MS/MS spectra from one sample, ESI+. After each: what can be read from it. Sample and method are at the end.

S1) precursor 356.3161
strong (>30%): 86.0602 [C4H8NO+]
medium (5-30%): 101.0599 [C5H9O2+] 118.0862 [C5H12NO2+] 100.0756 [C5H10NO+] 95.0858 [C7H11+]
weak (<5%): 356.3161 [C21H42NO3+ precursor]
ID: Likely formula C21H41NO3 ([M+H]+, ion C21H42NO3+). Confidence 0.98. tR 486 s.

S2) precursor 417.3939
strong (>30%): 93.0546 [C3H9O3+] 57.0340 [C3H5O+] 75.0443 [C3H7O2+] 97.1012 [C7H13+] 83.0857 [C6H11+] 69.0702 [C5H9+] 111.1171 [C8H15+] 71.0857 [C5H11+] 57.0704 [C4H9+]
medium (5-30%): 163.0367 85.1012 [C6H13+] 81.0699 [C6H9+] 177.0527 55.0548 [C4H7+] 376.2844 109.1011 [C8H13+] 125.1325 [C9H17+] 307.0087 95.0856 [C7H11+] 71.0822 63.9718
weak (<5%): 68.9623
ID: Likely formula C25H52O4 ([M+H]+, ion C25H53O4+). Confidence 0.96. tR 496 s.
Possible structures for C25H52O4 [M+H]+ (probability): 3-[(2R)-2-hydroxydocosoxy]propane-1,2-diol, CCCCCCCCCCCCCCCCCCCCC(O)COCC(O)CO, p=0.20 | not listed, p=0.80

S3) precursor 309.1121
strong (>30%): 309.1121 [C19H17O4+ precursor] 231.0651 [C13H11O4+ loss of C6H6] 249.0757
medium (5-30%): 135.0804 [C9H11O+] 207.0290 105.0335 [C7H5O+] 189.0182 213.0547 [C13H9O3+ loss of C6H8O] 189.0544 [C11H9O3+] 291.1018 [C19H15O3+ loss of H2O]
weak (<5%): 163.0750 [C10H11O2+]
ID: The ion is C19H17O4+. Possibly formed in the source. Confidence 0.99. tR 498 s.

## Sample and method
Source given for the study: environmental samples
MS platform: Q Exactive
Sample: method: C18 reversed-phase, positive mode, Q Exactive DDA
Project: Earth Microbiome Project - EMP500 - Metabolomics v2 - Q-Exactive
